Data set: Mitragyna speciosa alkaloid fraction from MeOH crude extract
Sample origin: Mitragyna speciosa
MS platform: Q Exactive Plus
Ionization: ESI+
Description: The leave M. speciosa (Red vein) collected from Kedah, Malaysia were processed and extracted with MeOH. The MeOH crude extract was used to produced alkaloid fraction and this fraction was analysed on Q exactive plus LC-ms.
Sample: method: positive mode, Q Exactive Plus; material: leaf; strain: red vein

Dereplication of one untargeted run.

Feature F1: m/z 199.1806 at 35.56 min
74.0967 100 C4H12N+
199.1804 46 C11H23N2O+ precursor
100.0758 32 C5H10NO+ (C6H13N lost)
114.0550 11
72.0447 6 C3H6NO+
158.1539 5 C9H20NO+ (C2H3N lost)
75.1000 5
83.0858 5 C6H11+
117.1022 2
What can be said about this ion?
Ion C11H23N2O+, likely [M+H]+ of C11H22N2O; structure open. Confidence 0.95.
Candidates for C11H22N2O [M+H]+, with the chance of each: 0.20 3-cyclohexyl-1,1-diethylurea, CCN(CC)C(=O)NC1CCCCC1; 0.80 something else

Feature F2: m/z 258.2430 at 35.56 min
58.0656 100 C3H8N+
230.2479 20 C14H32NO+ (CO lost)
62.0605 16 C2H8NO+
258.2442 13 C15H32NO2+ precursor
57.0703 8 C4H9+
240.2322 8 C15H30NO+ (H2O lost)
240.2688 8
167.0726 7
71.0858 5 C5H11+
85.1015 4 C6H13+
Annotation?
Ion C15H32NO2+; neutral C15H31NO2, RDBE 1; structure open.

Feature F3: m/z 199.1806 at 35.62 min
74.0967 100 C4H12N+
199.1804 46 C11H23N2O+ precursor
100.0758 33 C5H10NO+ (C6H13N lost)
114.0550 13
158.1537 6 C9H20NO+ (C2H3N lost)
72.0447 6 C3H6NO+
83.0858 6 C6H11+
75.1000 5
117.1022 3
Best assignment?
Ion C11H23N2O+, likely [M+H]+ of C11H22N2O; structure open. Confidence 0.94.
Candidates for C11H22N2O [M+H]+, with the chance of each: 0.20 3-cyclohexyl-1,1-diethylurea, CCN(CC)C(=O)NC1CCCCC1; 0.80 something else

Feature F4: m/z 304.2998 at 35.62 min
304.2997 100 C21H38N+ precursor
91.0544 63 C7H7+
212.2370 22 C14H30N+ (C7H8 lost)
58.0656 19 C3H8N+
92.0577 5
302.3055 5
213.2406 4
107.9667 2
Annotation?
Benzododecinium, CCCCCCCCCCCC[N+](C)(C)Cc1ccccc1 or a close isomer (C21H38N, [M]+). Confidence 0.96.
Candidates for C21H38N [M]+, with the chance of each: 0.96 Benzododecinium, CCCCCCCCCCCC[N+](C)(C)Cc1ccccc1; 0.04 something else

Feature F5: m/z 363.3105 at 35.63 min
89.0599 100
133.0858 31
363.3107 30 C20H43O5+ precursor
57.0703 25 C4H9+
71.0858 25 C5H11+
195.1230 22 C8H19O5+
85.1013 21 C6H13+
107.0702 9 C4H11O3+
213.1847 7
177.1120 6
Best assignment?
Level 3: C20H42O5 | [M+H]+ | 3,6,9,12-Tetraoxatetracosan-1-ol or isomer | CCCCCCCCCCCCOCCOCCOCCOCCO The spectrum does not place double bonds or branches.

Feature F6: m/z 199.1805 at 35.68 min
74.0967 100 C4H12N+
199.1803 44 C11H23N2O+ precursor
100.0758 31 C5H10NO+ (C6H13N lost)
114.0550 13
158.1538 6 C9H20NO+ (C2H3N lost)
72.0447 6 C3H6NO+
83.0857 6 C6H11+
75.1000 4
117.1022 2
What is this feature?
Ion C11H23N2O+, likely [M+H]+ of C11H22N2O; structure open. Confidence 0.94.
Candidates for C11H22N2O [M+H]+, with the chance of each: 0.20 3-cyclohexyl-1,1-diethylurea, CCN(CC)C(=O)NC1CCCCC1; 0.80 something else

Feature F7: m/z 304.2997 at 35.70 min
304.2996 100 C21H38N+ precursor
91.0544 65 C7H7+
212.2371 24 C14H30N+ (C7H8 lost)
58.0656 21 C3H8N+
92.0577 5
213.2405 4
What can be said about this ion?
Benzododecinium, CCCCCCCCCCCC[N+](C)(C)Cc1ccccc1 or a close isomer (C21H38N, [M]+). Confidence 0.97.
Candidates for C21H38N [M]+, with the chance of each: 0.97 Benzododecinium, CCCCCCCCCCCC[N+](C)(C)Cc1ccccc1; 0.03 something else

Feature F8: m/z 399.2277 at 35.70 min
399.2272 100 C23H31N2O4+ precursor
174.0913 54 C11H12NO+
397.2128 25
226.1435 17 C12H20NO3+
238.1431 16 C13H20NO3+
73.0287 13 C3H5O2+
89.0599 10
367.2018 9 C22H27N2O3+ (CH4O lost)
110.0963 7 C7H12N+
175.0944 7
Best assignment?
Mitragynine, CCC1CN2CCc3c([nH]c4cccc(OC)c34)C2CC1C(=COC)C(=O)OC or a close isomer (C23H30N2O4, [M+H]+). Class: Corynanthean-type alkaloids. Confidence 0.93.
Candidates for C23H30N2O4 [M+H]+, with the chance of each: 0.43 Mitragynine, CCC1CN2CCc3c([nH]c4cccc(OC)c34)C2CC1C(=COC)C(=O)OC; 0.57 something else

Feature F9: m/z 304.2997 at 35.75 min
304.2995 100 C21H38N+ precursor
91.0544 61 C7H7+
212.2371 25 C14H30N+ (C7H8 lost)
58.0655 18 C3H8N+
213.2407 5
92.0576 4
302.3048 3
57.0703 1
Best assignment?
Benzododecinium, CCCCCCCCCCCC[N+](C)(C)Cc1ccccc1 or a close isomer (C21H38N, [M]+). Confidence 0.96.
Candidates for C21H38N [M]+, with the chance of each: 0.96 Benzododecinium, CCCCCCCCCCCC[N+](C)(C)Cc1ccccc1; 0.04 something else

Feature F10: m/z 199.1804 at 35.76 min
74.0967 100 C4H12N+
199.1803 43 C11H23N2O+ precursor
100.0758 32 C5H10NO+ (C6H13N lost)
114.0550 13
158.1538 9 C9H20NO+ (C2H3N lost)
72.0446 6 C3H6NO+
83.0857 5 C6H11+
75.1000 5
117.1024 3
What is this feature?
Ion C11H23N2O+, likely [M+H]+ of C11H22N2O; structure open. Confidence 0.93.
Candidates for C11H22N2O [M+H]+, with the chance of each: 0.20 3-cyclohexyl-1,1-diethylurea, CCN(CC)C(=O)NC1CCCCC1; 0.80 something else

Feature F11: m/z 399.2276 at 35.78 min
399.2273 100 C23H31N2O4+ precursor
174.0912 43 C11H12NO+
397.2120 28
226.1435 14 C12H20NO3+
238.1436 13 C13H20NO3+
73.0287 8 C3H5O2+
89.0599 8
110.0963 7 C7H12N+
341.1574 7
175.0945 6
Best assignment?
Mitragynine, CCC1CN2CCc3c([nH]c4cccc(OC)c34)C2CC1C(=COC)C(=O)OC or a close isomer (C23H30N2O4, [M+H]+). Class: Corynanthean-type alkaloids. Confidence 0.93.
Candidates for C23H30N2O4 [M+H]+, with the chance of each: 0.43 Mitragynine, CCC1CN2CCc3c([nH]c4cccc(OC)c34)C2CC1C(=COC)C(=O)OC; 0.57 something else

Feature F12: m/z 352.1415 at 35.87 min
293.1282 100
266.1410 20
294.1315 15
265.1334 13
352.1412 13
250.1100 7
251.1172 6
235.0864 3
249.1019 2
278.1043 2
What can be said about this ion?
Unknown.

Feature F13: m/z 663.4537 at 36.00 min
495.2661 100 C30H40O4P+
327.0779 60 C18H16O4P+
439.2034 57 C26H32O4P+
383.1404 55 C22H24O4P+
663.4513 52 C42H64O4P+ precursor
607.3909 47 C38H56O4P+ (C4H8 lost)
496.2689 36
57.0704 33
551.3278 30 C34H48O4P+
608.3939 21
What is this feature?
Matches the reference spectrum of Tris(2,4-di-tert-butylphenyl)phosphate. Formula C42H63O4P, ion [M+H]+, structure CC(C)(C)c1ccc(OP(=O)(Oc2ccc(C(C)(C)C)cc2C(C)(C)C)Oc2ccc(C(C)(C)C)cc2C(C)(C)C)c(C(C)(C)C)c1.

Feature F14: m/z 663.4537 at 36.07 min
495.2658 100 C30H40O4P+
663.4545 59 C42H64O4P+ precursor
327.0778 59 C18H16O4P+
439.2032 57 C26H32O4P+
383.1403 53 C22H24O4P+
607.3905 49 C38H56O4P+ (C4H8 lost)
496.2693 38
57.0704 33
551.3291 31 C34H48O4P+
608.3946 24
What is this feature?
Level 2: Tris(2,4-di-tert-butylphenyl)phosphate | C42H63O4P | [M+H]+ | CC(C)(C)c1ccc(OP(=O)(Oc2ccc(C(C)(C)C)cc2C(C)(C)C)Oc2ccc(C(C)(C)C)cc2C(C)(C)C)c(C(C)(C)C)c1

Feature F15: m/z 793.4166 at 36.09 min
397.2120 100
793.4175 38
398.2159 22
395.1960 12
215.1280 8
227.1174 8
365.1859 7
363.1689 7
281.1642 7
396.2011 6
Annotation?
Unknown.

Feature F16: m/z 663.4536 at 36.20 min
495.2656 100 C30H40O4P+
327.0778 61 C18H16O4P+
439.2031 54 C26H32O4P+
607.3908 50 C38H56O4P+ (C4H8 lost)
663.4548 48 C42H64O4P+ precursor
383.1403 46 C22H24O4P+
496.2688 36
551.3282 28 C34H48O4P+
57.0704 26
608.3936 22
Which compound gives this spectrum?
Tris(2,4-di-tert-butylphenyl)phosphate, C42H63O4P, [M+H]+, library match (level 2). SMILES CC(C)(C)c1ccc(OP(=O)(Oc2ccc(C(C)(C)C)cc2C(C)(C)C)Oc2ccc(C(C)(C)C)cc2C(C)(C)C)c(C(C)(C)C)c1

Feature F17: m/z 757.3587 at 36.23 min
363.1700 100 C22H23N2O3+
279.1488 47 C18H19N2O+
281.1646 40 C18H21N2O+
561.2490 36 C21H41N2O15+
409.2119 32 C24H29N2O4+
699.3535 27 C30H55N2O16+ (C2H2O2 lost)
727.3497 25 C31H55N2O17+ (CH2O lost)
391.1569 24 C12H27N2O12+
347.1384 21 C21H19N2O3+
757.3587 21 C32H57N2O18+ precursor
What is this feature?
Precursor ion composition C32H57N2O18+; no structure assigned.

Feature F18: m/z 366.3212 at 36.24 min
89.0599 100
349.2944 78 C19H41O5+ (NH3 lost)
133.0858 31
57.0703 26 C4H9+
71.0859 25 C5H11+
195.1226 24 C8H19O5+
85.1014 21 C6H13+
350.2980 18
177.1119 7
107.0703 6 C4H11O3+
What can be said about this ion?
Ion C19H44NO5+, likely [M+NH4]+ of C19H40O5; structure open. Confidence 1.00.
Candidates for C19H40O5 [M+NH4]+, with the chance of each: 0.50 2-[2-[2-(2-undecoxyethoxy)ethoxy]ethoxy]ethanol, CCCCCCCCCCCOCCOCCOCCOCCO; 0.04 2-[2-[2-[2-(9-methyldecoxy)ethoxy]ethoxy]ethoxy]ethanol, CC(C)CCCCCCCCOCCOCCOCCOCCO; 0.46 something else

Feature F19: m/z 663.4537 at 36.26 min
495.2658 100 C30H40O4P+
439.2032 59 C26H32O4P+
327.0777 54 C18H16O4P+
383.1403 51 C22H24O4P+
663.4538 49 C42H64O4P+ precursor
607.3906 44 C38H56O4P+ (C4H8 lost)
496.2695 35
551.3284 33 C34H48O4P+
57.0704 28
608.3937 20
Identity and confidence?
Putatively Tris(2,4-di-tert-butylphenyl)phosphate (C42H63O4P, [M+H]+): CC(C)(C)c1ccc(OP(=O)(Oc2ccc(C(C)(C)C)cc2C(C)(C)C)Oc2ccc(C(C)(C)C)cc2C(C)(C)C)c(C(C)(C)C)c1

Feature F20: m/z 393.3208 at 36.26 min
89.0599 100
133.0859 38
57.0704 30 C4H9+
71.0858 25 C5H11+
393.3210 23 C21H45O6+ precursor
85.1014 21 C6H13+
239.1488 16 C10H23O6+
227.2004 15
177.1124 9
243.2305 5 C15H31O2+
Which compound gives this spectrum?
Ion formula C21H45O6+; adduct and structure open. Class: Organooxygen compounds. Confidence 1.00.

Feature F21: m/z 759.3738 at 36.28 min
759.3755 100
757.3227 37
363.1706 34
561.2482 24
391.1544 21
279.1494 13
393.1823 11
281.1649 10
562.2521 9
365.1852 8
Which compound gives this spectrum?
Unknown.

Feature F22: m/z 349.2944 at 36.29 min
89.0599 100
349.2944 37 C19H41O5+ precursor
57.0704 31 C4H9+
133.0859 30
195.1226 30 C8H19O5+
71.0859 26 C5H11+
85.1014 22 C6H13+
227.2000 8
177.1124 6
318.1230 5
Which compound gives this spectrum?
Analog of 3,6,9,12-Tetraoxatetracosan-1-ol (CCCCCCCCCCCCOCCOCCOCCOCCO); mass difference -14.0157, -CH2. Formula C19H40O5, [M+H]+. Probably one CH2 fewer (demethylated form or lower homolog); the site is not known. Treat the relationship as a lead only. Co-elutes with F18, which gives this ion as a fragment: possibly formed in the source.

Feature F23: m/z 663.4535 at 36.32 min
495.2657 100 C30H40O4P+
439.2035 58 C26H32O4P+
327.0776 56 C18H16O4P+
383.1402 56 C22H24O4P+
663.4529 52 C42H64O4P+ precursor
607.3908 49 C38H56O4P+ (C4H8 lost)
496.2689 38
551.3284 30 C34H48O4P+
57.0698 26
608.3940 22
Best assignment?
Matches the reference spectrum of Tris(2,4-di-tert-butylphenyl)phosphate. Formula C42H63O4P, ion [M+H]+, structure CC(C)(C)c1cc(C(C)(C)C)ccc1OP(=O)(Oc1ccc(C(C)(C)C)cc1C(C)(C)C)Oc1ccc(C(C)(C)C)cc1C(C)(C)C.

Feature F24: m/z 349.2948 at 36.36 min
89.0599 100
71.0859 34 C5H11+
57.0703 32 C4H9+
133.0858 27
349.2956 25 C19H41O5+ precursor
85.1014 22 C6H13+
195.1227 22 C8H19O5+
149.0232 16
151.0962 10 C6H15O4+
171.1195 7
Identity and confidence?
Ion formula C19H41O5+; adduct and structure open. Confidence 1.00.

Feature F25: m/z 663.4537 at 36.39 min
495.2655 100 C30H40O4P+
327.0775 57 C18H16O4P+
439.2030 56 C26H32O4P+
607.3907 50 C38H56O4P+ (C4H8 lost)
383.1402 50 C22H24O4P+
663.4527 48 C42H64O4P+ precursor
496.2689 38
551.3281 35 C34H48O4P+
57.0698 26
608.3940 22
Identity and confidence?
Tris(2,4-di-tert-butylphenyl)phosphate, C42H63O4P, [M+H]+, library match (level 2). SMILES CC(C)(C)c1ccc(OP(=O)(Oc2ccc(C(C)(C)C)cc2C(C)(C)C)Oc2ccc(C(C)(C)C)cc2C(C)(C)C)c(C(C)(C)C)c1

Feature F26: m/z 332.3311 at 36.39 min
332.3306 100 C23H42N+ precursor
91.0544 80 C7H7+
240.2682 28 C16H34N+ (C7H8 lost)
58.0656 27 C3H8N+
92.0577 6
241.2717 5
Best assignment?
Ion formula C23H42N+; adduct and structure open. Confidence 1.00.

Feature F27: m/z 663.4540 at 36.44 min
495.2656 100 C30H40O4P+
327.0776 55 C18H16O4P+
439.2031 53 C26H32O4P+
383.1403 52 C22H24O4P+
663.4534 48 C42H64O4P+ precursor
607.3902 45 C38H56O4P+ (C4H8 lost)
496.2690 35
551.3283 28 C34H48O4P+
57.0697 25
608.3939 22
Which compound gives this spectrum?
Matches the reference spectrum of Tris(2,4-di-tert-butylphenyl)phosphate. Formula C42H63O4P, ion [M+H]+, structure CC(C)(C)c1ccc(OP(=O)(Oc2ccc(C(C)(C)C)cc2C(C)(C)C)Oc2ccc(C(C)(C)C)cc2C(C)(C)C)c(C(C)(C)C)c1.

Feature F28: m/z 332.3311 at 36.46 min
332.3307 100 C23H42N+ precursor
91.0544 71 C7H7+
240.2683 25 C16H34N+ (C7H8 lost)
58.0656 23 C3H8N+
241.2723 6
92.0577 6
330.3370 5
119.0857 3
57.0703 2
71.0859 2
Annotation?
Ion formula C23H42N+; adduct and structure open. Confidence 1.00.

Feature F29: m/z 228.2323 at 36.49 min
228.2320 100 C14H30NO+ precursor
60.0448 18 C2H6NO+
58.0656 10 C3H8N+
57.0703 6 C4H9+
71.0858 4 C5H11+
62.0604 1 C2H8NO+
85.1013 1 C6H13+
114.0914 1 C6H12NO+
96.0807 1 C6H10N+
124.0867 1
Annotation?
Ion formula C14H30NO+; adduct and structure open. Confidence 0.99.
Candidates for C14H29NO [M+H]+, with the chance of each: 0.12 N-dodecylacetamide, CCCCCCCCCCCCNC(C)=O; 0.88 something else

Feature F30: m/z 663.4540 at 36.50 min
495.2657 100 C30H40O4P+
327.0775 57 C18H16O4P+
439.2032 56 C26H32O4P+
383.1404 50 C22H24O4P+
663.4533 50 C42H64O4P+ precursor
607.3906 45 C38H56O4P+ (C4H8 lost)
496.2693 38
551.3283 30 C34H48O4P+
57.0696 25
608.3945 21
Identity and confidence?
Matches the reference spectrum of Tris(2,4-di-tert-butylphenyl)phosphate. Formula C42H63O4P, ion [M+H]+, structure C(C)(C)(C)c1cc(C(C)(C)C)ccc1OP(=O)(Oc1ccc(C(C)(C)C)cc1C(C)(C)C)Oc1ccc(C(C)(C)C)cc1C(C)(C)C.

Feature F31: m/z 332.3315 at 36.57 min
332.3304 100 C23H42N+ precursor
91.0544 66 C7H7+
240.2683 28 C16H34N+ (C7H8 lost)
58.0656 22 C3H8N+
71.0858 22 C5H11+
57.0703 19 C4H9+
89.0599 18
151.0964 15
85.1014 13 C6H13+
248.2009 12
Identity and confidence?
Benzyl-dimethyl-tetradecylammonium, CCCCCCCCCCCCCC[N+](C)(C)Cc1ccccc1 or a close isomer (C23H42N, [M]+). Confidence 0.91.
Candidates for C23H42N [M]+, with the chance of each: 0.91 Benzyl-dimethyl-tetradecylammonium, CCCCCCCCCCCCCC[N+](C)(C)Cc1ccccc1; 0.09 something else

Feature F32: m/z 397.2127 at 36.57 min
397.2122 100 C23H29N2O4+ precursor
174.0913 27 C11H12NO+
395.1968 23
227.1176 12 C14H15N2O+
381.1800 12 C22H25N2O4+ (CH4 lost)
281.1647 9 C18H21N2O+
226.1434 7 C12H20NO3+
57.0703 6 C4H9+
238.1435 6 C13H20NO3+
95.0857 6 C7H11+
What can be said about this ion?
Ion C23H29N2O4+, likely [M+H]+ of C23H28N2O4; structure open. Confidence 0.96.
Candidates for C23H28N2O4 [M+H]+, with the chance of each: 0.30 Paynantheine, C=CC1CN2CCc3c([nH]c4cccc(OC)c34)C2CC1C(=COC)C(=O)OC; 0.70 something else

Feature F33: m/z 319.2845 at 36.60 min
89.0599 100
151.0963 45 C6H15O4+
57.0703 31 C4H9+
71.0859 30 C5H11+
133.0858 19
85.1014 18 C6H13+
319.2846 7 C18H39O4+ precursor
107.0703 5 C4H11O3+
90.0633 4
152.0997 4
What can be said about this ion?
Ion formula C18H39O4+; adduct and structure open. Confidence 1.00.

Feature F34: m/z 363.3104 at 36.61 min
89.0599 100
363.3101 35 C20H43O5+ precursor
57.0703 30 C4H9+
133.0858 30
71.0859 29 C5H11+
195.1227 26 C8H19O5+
85.1014 21 C6H13+
177.1118 6
107.0703 6 C4H11O3+
90.0632 4
What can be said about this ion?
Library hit: 3,6,9,12-Tetraoxatetracosan-1-ol; C20H42O5; [M+H]+; CCCCCCCCCCCCOCCOCCOCCOCCO. Chain isomers are possible.

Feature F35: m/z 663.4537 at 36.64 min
495.2655 100 C30H40O4P+
439.2029 56 C26H32O4P+
327.0776 53 C18H16O4P+
383.1402 49 C22H24O4P+
663.4529 48 C42H64O4P+ precursor
607.3903 48 C38H56O4P+ (C4H8 lost)
496.2686 32
551.3281 31 C34H48O4P+
57.0703 29
608.3940 22
Annotation?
Tris(2,4-di-tert-butylphenyl)phosphate, C42H63O4P, [M+H]+, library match (level 2). SMILES CC(C)(C)c1ccc(OP(=O)(Oc2ccc(C(C)(C)C)cc2C(C)(C)C)Oc2ccc(C(C)(C)C)cc2C(C)(C)C)c(C(C)(C)C)c1

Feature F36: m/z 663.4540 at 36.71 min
495.2659 100 C30H40O4P+
439.2031 55 C26H32O4P+
327.0774 54 C18H16O4P+
383.1403 53 C22H24O4P+
663.4532 52 C42H64O4P+ precursor
607.3907 47 C38H56O4P+ (C4H8 lost)
496.2691 35
57.0703 30
551.3281 29 C34H48O4P+
608.3941 21
What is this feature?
Level 2: Tris(2,4-di-tert-butylphenyl)phosphate | C42H63O4P | [M+H]+ | CC(C)(C)c1ccc(OP(=O)(Oc2ccc(C(C)(C)C)cc2C(C)(C)C)Oc2ccc(C(C)(C)C)cc2C(C)(C)C)c(C(C)(C)C)c1

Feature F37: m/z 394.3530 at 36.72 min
89.0599 100
195.1227 60 C8H19O5+
377.3261 58 C21H45O5+ (NH3 lost)
71.0859 40 C5H11+
133.0858 37
57.0704 37 C4H9+
394.3487 25 C21H48NO5+ precursor
85.1014 24 C6H13+
380.1728 20
378.3294 17
Best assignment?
Ion C21H48NO5+, likely [M+NH4]+ of C21H44O5; structure open. Confidence 0.97.
Candidates for C21H44O5 [M+NH4]+, with the chance of each: 0.30 2-[2-[2-(2-tridecoxyethoxy)ethoxy]ethoxy]ethanol, CCCCCCCCCCCCCOCCOCCOCCOCCO; 0.05 2-[2-[2-[2-(11-methyldodecoxy)ethoxy]ethoxy]ethoxy]ethanol, CC(C)CCCCCCCCCCOCCOCCOCCOCCO; 0.65 something else

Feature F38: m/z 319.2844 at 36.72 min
89.0599 100
151.0965 46 C6H15O4+
57.0703 34 C4H9+
71.0858 32 C5H11+
85.1014 20 C6H13+
133.0858 20
107.0703 7 C4H11O3+
90.0630 6
95.0854 5 C7H11+
69.0703 5 C5H9+
Which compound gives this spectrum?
Ion formula C18H39O4+; adduct and structure open. Class: Organooxygen compounds. Confidence 1.00.
